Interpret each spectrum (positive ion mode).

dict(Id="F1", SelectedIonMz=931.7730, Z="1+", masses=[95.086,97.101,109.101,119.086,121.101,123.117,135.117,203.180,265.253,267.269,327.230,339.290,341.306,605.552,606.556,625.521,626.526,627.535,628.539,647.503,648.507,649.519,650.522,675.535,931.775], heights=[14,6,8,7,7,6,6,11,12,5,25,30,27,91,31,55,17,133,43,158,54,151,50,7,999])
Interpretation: C59H104NaO6+; most likely C59H104O6 as [M+Na]+. No structure assigned. Likely class: Glycerolipids. Estimated probability 0.97. Observed at 28.1 min.
Fragment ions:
- 95.086 C7H11+
- 109.101 C8H13+
- 119.086 C9H11+
- 121.101 C9H13+
- 123.117 C9H15+
- 203.180 C15H23+
- 265.253 C18H33O+
- 327.230 C20H32NaO2+
- 339.290 C21H39O3+
- 341.306 C21H41O3+
- 605.552 C39H73O4+
- 625.521 C41H69O4+
- 647.503 C41H68NaO4+
- 675.535 C43H72NaO4+
- 931.775 C59H104NaO6+ precursor

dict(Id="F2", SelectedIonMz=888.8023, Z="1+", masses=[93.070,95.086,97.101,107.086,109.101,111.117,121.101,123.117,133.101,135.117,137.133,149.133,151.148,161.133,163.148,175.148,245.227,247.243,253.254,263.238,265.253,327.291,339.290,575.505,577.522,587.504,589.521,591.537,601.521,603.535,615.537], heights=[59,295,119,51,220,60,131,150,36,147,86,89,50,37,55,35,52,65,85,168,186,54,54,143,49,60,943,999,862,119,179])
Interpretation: Lipid: TG 53:3 (C56H102O6, [M+NH4]+). Observed at 28.1 min.
Fragment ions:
- 93.070 C7H9+
- 95.086 C7H11+
- 97.101 C7H13+
- 107.086 C8H11+
- 109.101 C8H13+
- 111.117 C8H15+
- 121.101 C9H13+
- 123.117 C9H15+
- 135.117 C10H15+
- 137.133 C10H17+
- 149.133 C11H17+
- 151.148 C11H19+
- 163.148 C12H19+
- 245.227 C18H29+
- 247.243 C18H31+
- 253.254 C17H33O+
- 263.238 C18H31O+
- 265.253 C18H33O+
- 327.291 C20H39O3+
- 339.290 C21H39O3+
- 575.505 C37H67O4+
- 577.522 C37H69O4+
- 587.504 C38H67O4+
- 589.521 C38H69O4+
- 591.537 C38H71O4+
- 601.521 C39H69O4+
- 603.535 C39H71O4+
- 615.537 C40H71O4+

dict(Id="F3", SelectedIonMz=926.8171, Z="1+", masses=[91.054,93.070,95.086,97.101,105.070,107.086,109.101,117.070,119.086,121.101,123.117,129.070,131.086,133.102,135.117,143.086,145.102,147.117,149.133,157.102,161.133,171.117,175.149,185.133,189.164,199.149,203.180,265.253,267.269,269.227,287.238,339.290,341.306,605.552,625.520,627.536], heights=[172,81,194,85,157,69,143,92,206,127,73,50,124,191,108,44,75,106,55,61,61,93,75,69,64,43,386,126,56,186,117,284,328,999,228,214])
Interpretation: Lipid: TG 56:5 (C59H104O6, [M+NH4]+). Observed at 28.1 min.
Fragment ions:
- 91.054 C7H7+
- 93.070 C7H9+
- 95.086 C7H11+
- 97.101 C7H13+
- 105.070 C8H9+
- 107.086 C8H11+
- 109.101 C8H13+
- 117.070 C9H9+
- 119.086 C9H11+
- 121.101 C9H13+
- 123.117 C9H15+
- 129.070 C10H9+
- 131.086 C10H11+
- 133.102 C10H13+
- 135.117 C10H15+
- 143.086 C11H11+
- 145.102 C11H13+
- 147.117 C11H15+
- 149.133 C11H17+
- 157.102 C12H13+
- 161.133 C12H17+
- 171.117 C13H15+
- 175.149 C13H19+
- 185.133 C14H17+
- 189.164 C14H21+
- 199.149 C15H19+
- 203.180 C15H23+
- 265.253 C18H33O+
- 267.269 C18H35O+
- 269.227 C20H29+
- 287.238 C20H31O+
- 339.290 C21H39O3+
- 341.306 C21H41O3+
- 605.552 C39H73O4+
- 625.520 C41H69O4+
- 627.536 C41H71O4+

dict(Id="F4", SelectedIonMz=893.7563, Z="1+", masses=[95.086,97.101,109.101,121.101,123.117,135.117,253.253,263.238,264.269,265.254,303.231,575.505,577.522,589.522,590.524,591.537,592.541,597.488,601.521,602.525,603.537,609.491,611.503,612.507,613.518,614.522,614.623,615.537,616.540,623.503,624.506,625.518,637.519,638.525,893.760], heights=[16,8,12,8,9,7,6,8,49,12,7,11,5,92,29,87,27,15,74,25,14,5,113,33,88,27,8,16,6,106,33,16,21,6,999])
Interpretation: C56H102NaO6+; most likely C56H102O6 as [M+Na]+. No structure assigned. Likely class: Glycerolipids. Estimated probability 0.96. Observed at 28.0 min.
Fragment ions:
- 95.086 C7H11+
- 97.101 C7H13+
- 109.101 C8H13+
- 121.101 C9H13+
- 123.117 C9H15+
- 135.117 C10H15+
- 253.253 C17H33O+
- 263.238 C18H31O+
- 265.254 C18H33O+
- 303.231 C18H32NaO2+
- 575.505 C37H67O4+
- 577.522 C37H69O4+
- 589.522 C38H69O4+
- 591.537 C38H71O4+
- 601.521 C39H69O4+
- 603.537 C39H71O4+
- 615.537 C40H71O4+
- 623.503 C39H68NaO4+
- 637.519 C40H70NaO4+
- 893.760 C56H102NaO6+ precursor

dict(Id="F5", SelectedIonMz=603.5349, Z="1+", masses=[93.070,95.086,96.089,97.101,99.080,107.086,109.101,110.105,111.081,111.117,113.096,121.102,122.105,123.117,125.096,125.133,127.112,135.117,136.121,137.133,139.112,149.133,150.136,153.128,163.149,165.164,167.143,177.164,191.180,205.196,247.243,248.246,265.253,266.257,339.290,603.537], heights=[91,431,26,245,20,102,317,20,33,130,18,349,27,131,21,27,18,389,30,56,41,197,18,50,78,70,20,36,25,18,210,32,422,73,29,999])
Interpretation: The ion is C39H71O4+. Likely class: Glycerolipids. Estimated probability 1.00. Observed at 28.2 min.
Fragment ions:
- 93.070 C7H9+
- 95.086 C7H11+
- 97.101 C7H13+
- 99.080 C6H11O+
- 107.086 C8H11+
- 109.101 C8H13+
- 111.081 C7H11O+
- 111.117 C8H15+
- 113.096 C7H13O+
- 121.102 C9H13+
- 123.117 C9H15+
- 125.096 C8H13O+
- 125.133 C9H17+
- 127.112 C8H15O+
- 135.117 C10H15+
- 137.133 C10H17+
- 139.112 C9H15O+
- 149.133 C11H17+
- 153.128 C10H17O+
- 163.149 C12H19+
- 165.164 C12H21+
- 167.143 C11H19O+
- 177.164 C13H21+
- 191.180 C14H23+
- 205.196 C15H25+
- 247.243 C18H31+
- 265.253 C18H33O+
- 339.290 C21H39O3+
- 603.537 C39H71O4+ precursor

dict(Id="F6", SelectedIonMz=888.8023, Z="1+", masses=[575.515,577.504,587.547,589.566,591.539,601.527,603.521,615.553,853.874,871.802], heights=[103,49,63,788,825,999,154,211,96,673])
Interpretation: The ion is C56H106NO6+. Estimated probability 0.98. Observed at 28.1 min.
Fragment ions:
- 603.521 C38H69NO4+•
- 871.802 C56H105NO5+•

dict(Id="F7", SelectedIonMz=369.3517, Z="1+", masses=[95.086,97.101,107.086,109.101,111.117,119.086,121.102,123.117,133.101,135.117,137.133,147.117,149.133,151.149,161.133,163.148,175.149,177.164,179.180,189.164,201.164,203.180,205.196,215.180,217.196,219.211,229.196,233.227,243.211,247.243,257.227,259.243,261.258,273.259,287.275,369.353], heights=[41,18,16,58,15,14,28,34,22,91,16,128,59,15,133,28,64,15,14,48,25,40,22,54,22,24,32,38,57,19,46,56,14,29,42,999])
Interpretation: The ion is C27H45+. Likely class: Steroids and steroid derivatives. Estimated probability 1.00. Observed at 28.1 min.
Fragment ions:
- 95.086 C7H11+
- 97.101 C7H13+
- 107.086 C8H11+
- 109.101 C8H13+
- 111.117 C8H15+
- 119.086 C9H11+
- 121.102 C9H13+
- 123.117 C9H15+
- 133.101 C10H13+
- 135.117 C10H15+
- 137.133 C10H17+
- 147.117 C11H15+
- 149.133 C11H17+
- 151.149 C11H19+
- 161.133 C12H17+
- 163.148 C12H19+
- 175.149 C13H19+
- 177.164 C13H21+
- 179.180 C13H23+
- 189.164 C14H21+
- 201.164 C15H21+
- 203.180 C15H23+
- 205.196 C15H25+
- 215.180 C16H23+
- 217.196 C16H25+
- 219.211 C16H27+
- 229.196 C17H25+
- 233.227 C17H29+
- 243.211 C18H27+
- 247.243 C18H31+
- 257.227 C19H29+
- 259.243 C19H31+
- 261.258 C19H33+
- 273.259 C20H33+ loss of C7H12
- 287.275 C21H35+ loss of C6H10
- 369.353 C27H45+ precursor

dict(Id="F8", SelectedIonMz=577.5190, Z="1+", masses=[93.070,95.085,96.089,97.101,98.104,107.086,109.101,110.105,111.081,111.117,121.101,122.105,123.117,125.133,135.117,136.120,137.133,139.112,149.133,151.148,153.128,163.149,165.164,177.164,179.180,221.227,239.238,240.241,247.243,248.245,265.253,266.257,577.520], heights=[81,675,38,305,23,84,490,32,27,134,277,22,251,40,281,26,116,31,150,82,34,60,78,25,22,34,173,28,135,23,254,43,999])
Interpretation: The ion is C37H69O4+. Likely class: Glycerolipids. Estimated probability 1.00. Observed at 28.2 min.
Fragment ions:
- 93.070 C7H9+
- 95.085 C7H11+
- 97.101 C7H13+
- 107.086 C8H11+
- 109.101 C8H13+
- 111.081 C7H11O+
- 111.117 C8H15+
- 121.101 C9H13+
- 123.117 C9H15+
- 125.133 C9H17+
- 135.117 C10H15+
- 137.133 C10H17+
- 139.112 C9H15O+
- 149.133 C11H17+
- 151.148 C11H19+
- 153.128 C10H17O+
- 163.149 C12H19+
- 165.164 C12H21+
- 221.227 C16H29+
- 239.238 C16H31O+
- 247.243 C18H31+
- 265.253 C18H33O+
- 577.520 C37H69O4+ precursor

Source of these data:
Species: Homo sapiens
MS platform: LTQ Velos ETD
Run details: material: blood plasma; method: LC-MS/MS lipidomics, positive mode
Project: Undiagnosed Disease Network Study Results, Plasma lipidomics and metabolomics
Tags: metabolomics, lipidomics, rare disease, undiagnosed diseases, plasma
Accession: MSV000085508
